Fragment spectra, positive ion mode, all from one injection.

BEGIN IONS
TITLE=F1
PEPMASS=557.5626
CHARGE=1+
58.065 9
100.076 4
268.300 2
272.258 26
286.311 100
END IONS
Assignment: Ion C34H73N2O3+; neutral C34H72N2O3, RDBE 0; structure open. Retention time: 1.5 min. Collision energy 30.
Fragment ions: 58.065 C3H8N+ | 272.258 C16H34NO2+ | 286.311 C18H40NO+

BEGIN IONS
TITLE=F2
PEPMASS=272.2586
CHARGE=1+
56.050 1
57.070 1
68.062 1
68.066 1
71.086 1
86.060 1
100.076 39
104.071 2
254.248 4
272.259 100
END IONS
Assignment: Composition C16H34NO2+; not identified further. May be an in-source fragment of F1. Retention time: 1.5 min. Collision energy 30.
Fragment ions: 100.076 C5H10NO+ | 104.071 C4H10NO2+ | 254.248 C16H32NO+ | 272.259 C16H34NO2+ (precursor)

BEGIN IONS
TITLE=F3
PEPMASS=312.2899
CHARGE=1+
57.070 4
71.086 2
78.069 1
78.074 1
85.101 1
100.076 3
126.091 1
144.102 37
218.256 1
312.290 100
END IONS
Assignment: Composition C19H38NO2+; not identified further. Retention time: 1.5 min. Collision energy 30.
Fragment ions: 57.070 C4H9+ | 71.086 C5H11+ | 100.076 C5H10NO+ | 144.102 C7H14NO2+ | 312.290 C19H38NO2+ (precursor)

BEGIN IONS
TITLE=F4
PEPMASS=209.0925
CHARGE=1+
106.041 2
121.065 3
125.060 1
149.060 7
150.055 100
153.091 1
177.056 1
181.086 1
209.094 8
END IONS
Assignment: Best ion formula, uncertain: C10H13N2O3+. Retention time: 1.5 min. Collision energy 30.
Fragment ions: 149.060 C9H9O2+ | 150.055 C8H8NO2+ | 209.094 C10H13N2O3+ (precursor)

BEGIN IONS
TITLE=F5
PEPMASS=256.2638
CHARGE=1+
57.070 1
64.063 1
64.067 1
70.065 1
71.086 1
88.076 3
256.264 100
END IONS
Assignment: Ion C16H34NO+, likely [M+H]+ of C16H33NO; structure open. Retention time: 1.5 min. Collision energy 30.
Ranked candidates for C16H33NO [M+H]+: 4-Dodecylmorpholine, CCCCCCCCCCCCN1CCOCC1 25% | other 75%
Fragment ions: 57.070 C4H9+ | 70.065 C4H8N+ | 71.086 C5H11+ | 88.076 C4H10NO+ | 256.264 C16H34NO+ (precursor)

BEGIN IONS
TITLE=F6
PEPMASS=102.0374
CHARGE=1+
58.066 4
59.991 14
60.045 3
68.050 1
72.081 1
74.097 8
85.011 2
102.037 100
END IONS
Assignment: Ion C4H8NS+, likely [M+H]+ of C4H7NS; structure open. Retention time: 1.5 min. Collision energy 30.
Ranked candidates for C4H7NS [M+H]+: Propyl isothiocyanate, CCCN=C=S 9% | Pyrrolidine-2-thione, S=C1CCCN1 4% | other 87%
Fragment ions: 58.066 C3H8N+ | 59.991 CH2NS+ | 68.050 C4H6N+ | 85.011 C4H5S+ | 102.037 C4H8NS+ (precursor)

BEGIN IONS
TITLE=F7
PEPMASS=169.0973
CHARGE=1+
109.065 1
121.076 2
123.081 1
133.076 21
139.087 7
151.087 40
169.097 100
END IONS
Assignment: Ion C8H13N2O2+, likely [M+H]+ of C8H12N2O2; structure open. Retention time: 1.6 min. Collision energy 30.
Ranked candidates for C8H12N2O2 [M+H]+: 2-[5-(2-hydroxyethyl)pyrazin-2-yl]ethanol, OCCc1cnc(CCO)cn1 34% | 2-[3-(2-hydroxyethyl)pyrazin-2-yl]ethanol, OCCc1nccnc1CCO 25% | other 41%
Fragment ions: 121.076 C7H9N2+ | 133.076 C8H9N2+ | 139.087 C7H11N2O+ | 151.087 C8H11N2O+ | 169.097 C8H13N2O2+ (precursor)

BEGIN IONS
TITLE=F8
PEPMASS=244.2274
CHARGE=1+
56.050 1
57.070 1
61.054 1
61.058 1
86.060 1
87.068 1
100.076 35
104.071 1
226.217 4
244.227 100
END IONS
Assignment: Ion C14H30NO2+, likely [M+H]+ of C14H29NO2; structure open. Retention time: 1.6 min. Collision energy 30.
Fragment ions: 100.076 C5H10NO+ | 104.071 C4H10NO2+ | 226.217 C14H28NO+ | 244.227 C14H30NO2+ (precursor)

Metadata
Sample origin: Arabidopsis thaliana
MS platform: Thermo Q Exactive HF hybrid Orbitrap
Method: HILIC amide, positive mode
Material: plant tissue
Project: Arabidopsis Nit1 knockout metabolomics
Repository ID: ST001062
